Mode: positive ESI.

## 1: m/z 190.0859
strong (>30%): 91.054 [C7H7+]
medium (5-30%): 144.081 [C10H10N+] 162.091 [C10H12NO+]
weak (<5%): 105.070 130.065 149.023 190.087 [precursor]
ID: Composition C11H12NO2+; not identified further. Elutes at 3.9 min.
Structure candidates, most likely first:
- phenylacetylalanine, CC(NC(=O)Cc1ccccc1)C(=O)O as [M+H-H2O]+: 0.27
- 2-cyanoethyl 2-phenylacetate, N#CCCOC(=O)Cc1ccccc1 as [M+H]+: 0.03
- something else: 0.70

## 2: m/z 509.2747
strong (>30%): 116.070 [C5H10NO2+] 120.081 [C8H10N+] 219.149 [C13H19N2O+] 247.144 [C14H19N2O2+] 263.139 [C14H19N2O3+]
medium (5-30%): 70.065 [C4H8N+] 72.081 [C4H10N+] 86.096 [C5H12N+]
weak (<5%): 84.081 129.102
ID: C28H37N4O5+; most likely C28H36N4O5 as [M+H]+. No structure assigned. Elutes at 3.5 min.
Structure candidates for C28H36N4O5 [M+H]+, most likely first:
- CC(C)C(NC(=O)C(N)Cc1ccccc1)C(=O)NC(Cc1ccccc1)C(=O)N1CCCC1C(=O)O (in silico): 0.21
- something else: 0.79

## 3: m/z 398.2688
strong (>30%): 398.268 [precursor]
medium (5-30%): 260.201 [C17H26NO+] 362.248 [C25H32NO+] 380.257 [C25H34NO2+]
weak (<5%): 70.065 [C4H8N+] 86.096 [C5H12N+] 148.112 [C10H14N+] 176.144 [C12H18N+] 353.167 380.301
ID: Composition C25H36NO3+; not identified further. Elutes at 3.9 min.

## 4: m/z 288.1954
strong (>30%): 288.196 [precursor]
medium (5-30%): 146.096 [C10H12N+] 212.143 [C15H18N+] 256.169 [C17H22NO+]
weak (<5%): 85.028 [C4H5O2+] 172.112 [C12H14N+] 186.127 [C13H16N+] 200.143 [C14H18N+] 214.159 [C15H20N+] 238.159 [C17H20N+]
ID: Composition C18H26NO2+; not identified further. Elutes at 3.6 min.

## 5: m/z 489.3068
strong (>30%): 86.096 [C5H12N+] 116.070 [C5H10NO2+] 120.081 [C8H10N+] 199.180 [C11H23N2O+] 227.175 [C12H23N2O2+] 263.139 [C14H19N2O3+]
medium (5-30%): 70.065 [C4H8N+] 233.165 [C14H21N2O+] 261.160 [C15H21N2O2+]
weak (<5%): 72.081
ID: C26H41N4O5+; most likely C26H40N4O5 as [M+H]+. No structure assigned. Likely class: Polypeptides. Elutes at 3.5 min.
Structure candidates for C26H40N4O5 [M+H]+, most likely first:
- CCC(C)C(N)C(=O)NC(Cc1ccccc1)C(=O)NC(C(=O)N1CCCC1C(=O)O)C(C)CC (in silico): 0.09
- CCC(C)C(N)C(=O)NC(Cc1ccccc1)C(=O)NC(CC(C)C)C(=O)N1CCCC1C(=O)O (in silico): 0.03
- CCC(C)C(NC(=O)C(Cc1ccccc1)NC(=O)C(N)CC(C)C)C(=O)N1CCCC1C(=O)O (in silico): 0.03
- something else: 0.85

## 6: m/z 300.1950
strong (>30%): 300.195 [precursor]
medium (5-30%): 70.065 [C4H8N+] 86.096 [C5H12N+] 96.081 [C6H10N+] 112.112 [C7H14N+] 191.106 [C12H15O2+] 282.186 [C19H24NO+]
weak (<5%): 110.096 [C7H12N+] 217.122 [C14H17O2+] 254.154 [C17H20NO+]
ID: Composition C19H26NO2+; not identified further. Elutes at 3.6 min.

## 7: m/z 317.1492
strong (>30%): 229.133 [C14H17N2O+] 257.128 [C15H17N2O2+] 271.144 [C16H19N2O2+] 289.154 [C16H21N2O3+] 299.139 [C17H19N2O3+]
medium (5-30%): 148.076 [C9H10NO+] 226.123 [C15H16NO+] 255.149 [C16H19N2O+] 285.123 [C16H17N2O3+] 317.148 [precursor]
ID: C17H21N2O4+; most likely C17H20N2O4 as [M+H]+. No structure assigned. Likely class: Tetrapyrroles and derivatives. Elutes at 4.2 min.
Structure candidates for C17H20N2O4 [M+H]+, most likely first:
- CCC1=C(C)C(=O)NC1=Cc1[nH]c(C=O)c(CCC(=O)O)c1C (in silico): 0.11
- CCC1=C(C)C(=Cc2[nH]c(C=O)c(CCC(=O)O)c2C)NC1=O (in silico): 0.05
- something else: 0.84

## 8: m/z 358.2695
strong (>30%): 72.081 [C4H10N+] 86.096 [C5H12N+] 146.117 [C7H16NO2+] 185.165 [C10H21N2O+]
medium (5-30%): 213.159 [C11H21N2O2+] 259.201 [C13H27N2O3+] 358.273 [precursor]
weak (<5%): 55.055
ID: C18H36N3O4+; most likely C18H35N3O4 as [M+H]+. No structure assigned. Likely class: Polypeptides. Elutes at 3.5 min.

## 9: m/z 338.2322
strong (>30%): 86.096 [C5H12N+] 338.233 [precursor]
medium (5-30%): 84.081 [C5H10N+] 95.049 [C6H7O+] 109.101 [C8H13+] 123.080 [C8H11O+] 124.112 [C8H14N+] 151.075 [C9H11O2+] 189.128 [C13H17O+] 207.138 [C13H19O2+]
ID: C19H32NO4+; most likely C19H31NO4 as [M+H]+. No structure assigned. Elutes at 4.0 min.

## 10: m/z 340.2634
strong (>30%): 340.263 [precursor]
medium (5-30%): 162.128 [C11H16N+] 163.135 [C11H17N+•] 176.143 [C12H18N+] 246.185 [C16H24NO+] 322.253 [C23H32N+]
weak (<5%): 135.104 [C9H13N+•] 136.112 [C9H14N+] 164.143 [C11H18N+] 174.128 [C12H16N+]
ID: C23H34NO+; most likely C23H33NO as [M+H]+. No structure assigned. Elutes at 4.1 min.

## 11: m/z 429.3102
strong (>30%): 138.127 [C9H16N+] 355.274 [C23H35N2O+] 429.311 [precursor]
medium (5-30%): 86.096 [C5H12N+] 107.085 [C8H11+] 145.065 [C10H9O+] 155.154 [C9H19N2+] 159.117 [C12H15+] 181.133 [C10H17N2O+] 201.127 [C14H17O+]
ID: Composition C26H41N2O3+; not identified further. Elutes at 3.6 min.

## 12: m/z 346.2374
strong (>30%): 192.138 [C12H18NO+] 346.236 [precursor]
medium (5-30%): 85.028 [C4H5O2+] 100.112 [C6H14N+] 134.096 [C9H12N+] 210.148 [C12H20NO2+]
weak (<5%): 110.096 [C7H12N+] 174.128 [C12H16N+] 219.095 328.226 [C21H30NO2+]
ID: Composition C21H32NO3+; not identified further. Elutes at 3.8 min.
Structure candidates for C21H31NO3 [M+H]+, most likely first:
- C=C1C2CCC3(C1O)C1CC4C5(C)CCC(O)C4(C1N(C)C5)C3C2O: 0.15
- something else: 0.85

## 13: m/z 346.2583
strong (>30%): 85.028 [C4H5O2+] 346.259 [precursor]
medium (5-30%): 60.081 [C3H10N+] 149.132 [C11H17+] 167.143 [C11H19O+] 269.174 [C15H25O4+]
weak (<5%): 69.070 83.085 93.070 144.102
ID: acylcarnitine; CAR 11:0;O; C18H35NO5; [M+H]+. Elutes at 3.5 min.

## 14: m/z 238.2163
strong (>30%): 147.117 203.179 [C15H23+] 220.206 [C15H26N+]
medium (5-30%): 81.070 [C6H9+] 95.085 [C7H11+] 109.101 [C8H13+] 119.085 [C9H11+] 133.101 140.143 [C9H18N+] 238.216 [precursor]
ID: Composition C15H28NO+; not identified further. Elutes at 3.8 min.

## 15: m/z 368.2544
strong (>30%): 86.096 [C5H12N+] 100.112 [C6H14N+] 128.107 [C7H14NO+] 156.102 [C8H14NO2+] 255.170 [C13H23N2O3+]
medium (5-30%): 72.045 [C3H6NO+] 97.065 [C6H9O+] 128.070 [C6H10NO2+] 224.128 [C12H18NO3+] 368.256 [precursor]
ID: Level 4: C19H33N3O4 | [M+H]+. Elutes at 3.7 min.

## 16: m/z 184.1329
strong (>30%): 85.101 [C6H13+] 95.085 [C7H11+] 113.096 [C7H13O+]
medium (5-30%): 156.138 [C9H18NO+] 169.066
weak (<5%): 57.070 [C4H9+] 67.055 72.052 184.132 [precursor]
ID: Composition C10H18NO2+; not identified further. Elutes at 4.1 min.

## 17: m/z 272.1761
strong (>30%): 86.096 [C5H12N+] 146.096 [C10H12N+] 159.092 [C10H11N2+]
medium (5-30%): 141.102 [C7H13N2O+] 144.081 [C10H10N+] 171.104 [C12H13N+•] 186.128 [C13H16N+] 212.143 [C15H18N+] 214.159 [C15H20N+] 254.190
ID: Level 4: C16H21N3O | [M+H]+. Elutes at 3.5 min.

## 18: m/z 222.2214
strong (>30%): 222.221 [precursor]
medium (5-30%): 84.081 [C5H10N+] 98.096 [C6H12N+]
weak (<5%): 69.070 [C5H9+] 81.070 [C6H9+] 95.085 [C7H11+] 109.101 [C8H13+] 126.127 [C8H16N+] 135.116 [C10H15+] 152.143 [C10H18N+]
ID: C15H28N+; most likely C15H27N as [M+H]+. No structure assigned. Elutes at 3.8 min.

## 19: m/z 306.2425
strong (>30%): 306.243 [precursor]
medium (5-30%): 246.221 [C17H28N+]
weak (<5%): 69.070 [C5H9+] 81.070 [C6H9+] 84.081 [C5H10N+] 95.086 [C7H11+] 98.096 [C6H12N+] 107.086 [C8H11+] 264.232 [C17H30NO+] 288.233
ID: Composition C19H32NO2+; not identified further. Elutes at 4.0 min.

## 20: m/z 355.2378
strong (>30%): 121.065 [C8H9O+] 355.238 [precursor]
medium (5-30%): 147.080 [C10H11O+] 178.123 [C11H16NO+]
weak (<5%): 58.065 70.065 [C4H8N+] 111.092 [C6H11N2+] 164.107 [C10H14NO+] 232.157 233.165
ID: C22H31N2O2+; most likely C22H30N2O2 as [M+H]+. No structure assigned. Elutes at 4.2 min.

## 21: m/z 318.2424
strong (>30%): 96.081 [C6H10N+] 318.243 [precursor]
weak (<5%): 69.070 81.070 94.065 95.086 107.086 108.081 124.076 230.136
ID: Composition C20H32NO2+; not identified further. Elutes at 4.2 min.

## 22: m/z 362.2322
strong (>30%): 93.070 [C7H9+] 136.112 [C9H14N+] 178.122 [C11H16NO+] 344.222 [C21H30NO3+] 362.232 [precursor]
medium (5-30%): 107.085 [C8H11+] 119.085 [C9H11+] 154.122 [C9H16NO+] 162.127 [C11H16N+] 206.154 [C13H20NO+]
ID: C21H32NO4+; most likely C21H31NO4 as [M+H]+. No structure assigned. Elutes at 4.1 min.

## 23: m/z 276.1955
strong (>30%): 112.075 [C6H10NO+] 276.196 [precursor]
medium (5-30%): 81.070 [C6H9+] 95.085 [C7H11+] 97.065 [C6H9O+] 107.085 [C8H11+] 108.081 [C7H10N+] 160.112 [C11H14N+] 178.122 [C11H16NO+] 258.222
ID: Composition C17H26NO2+; not identified further. Elutes at 3.5 min.

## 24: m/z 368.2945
strong (>30%): 112.112 [C7H14N+] 350.284 [C25H36N+] 368.294 [precursor]
medium (5-30%): 73.065 [C4H9O+] 105.069 [C8H9+] 121.088 [C8H11N+•] 136.111 [C9H14N+] 176.143 [C12H18N+] 296.055 350.102
ID: Best ion formula, uncertain: C25H38NO+. Elutes at 4.2 min.

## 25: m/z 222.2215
strong (>30%): 109.101 [C8H13+] 222.221 [precursor]
medium (5-30%): 69.070 [C5H9+] 81.070 [C6H9+] 95.085 [C7H11+] 121.101 [C9H13+] 123.117 [C9H15+] 135.117 [C10H15+] 149.132 [C11H17+] 205.195 [C15H25+]
ID: C15H28N+; most likely C15H27N as [M+H]+. No structure assigned. Elutes at 4.2 min.

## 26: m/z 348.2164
strong (>30%): 164.107 [C10H14NO+] 348.216 [precursor]
medium (5-30%): 93.070 [C7H9+] 95.085 [C7H11+] 122.096 [C8H12N+] 136.112 [C9H14N+] 140.106 [C8H14NO+] 160.112 [C11H14N+] 161.096 [C11H13O+] 330.206 [C20H28NO3+]
ID: Composition C20H30NO4+; not identified further. Elutes at 3.8 min.

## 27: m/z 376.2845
strong (>30%): 84.081 [C5H10N+] 358.274 [C23H36NO2+] 376.284 [precursor]
medium (5-30%): 218.190
weak (<5%): 70.065 [C4H8N+] 79.054 [C6H7+] 81.070 [C6H9+] 95.085 [C7H11+] 107.086 133.101
ID: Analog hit: Peiminine | CC1CCC2N(C1)CC1C3CC4C(CC(=O)C5CC(O)CCC54C)C3CCC1C2(C)O | [M+H]+ | delta -54.0470 | -C4H6. 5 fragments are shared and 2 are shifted. Likely C23H37NO3, observed as [M+H]+. Treat the relationship as a lead only. Elutes at 4.0 min.

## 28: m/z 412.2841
strong (>30%): 412.284 [precursor]
medium (5-30%): 162.128 [C11H16N+] 274.216 [C18H28NO+] 376.263 [C26H34NO+] 394.274 [C26H36NO2+]
weak (<5%): 93.070 [C7H9+] 121.065 [C8H9O+] 134.096 [C9H12N+] 135.104 [C9H13N+•] 190.159 [C13H20N+]
ID: Composition C26H38NO3+; not identified further. Elutes at 4.2 min.

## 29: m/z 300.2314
strong (>30%): 300.231 [precursor]
medium (5-30%): 96.081 [C6H10N+] 136.112 [C9H14N+] 186.127 [C13H16N+]
weak (<5%): 85.028 160.112 [C11H14N+] 215.166 [C15H21N+•] 228.133 228.174 [C16H22N+] 282.221 [C20H28N+]
ID: Composition C20H30NO+; not identified further. Elutes at 3.8 min.

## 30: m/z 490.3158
strong (>30%): 110.096 [C7H12N+] 490.316 [precursor]
medium (5-30%): 93.070 [C7H9+] 472.306 [C28H42NO5+]
weak (<5%): 81.034 81.070 109.065 150.127 416.315 [C26H42NO3+]
ID: Composition C28H44NO6+; not identified further. Elutes at 4.2 min.

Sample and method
Source given for the study: environmental samples
MS platform: Q Exactive
Study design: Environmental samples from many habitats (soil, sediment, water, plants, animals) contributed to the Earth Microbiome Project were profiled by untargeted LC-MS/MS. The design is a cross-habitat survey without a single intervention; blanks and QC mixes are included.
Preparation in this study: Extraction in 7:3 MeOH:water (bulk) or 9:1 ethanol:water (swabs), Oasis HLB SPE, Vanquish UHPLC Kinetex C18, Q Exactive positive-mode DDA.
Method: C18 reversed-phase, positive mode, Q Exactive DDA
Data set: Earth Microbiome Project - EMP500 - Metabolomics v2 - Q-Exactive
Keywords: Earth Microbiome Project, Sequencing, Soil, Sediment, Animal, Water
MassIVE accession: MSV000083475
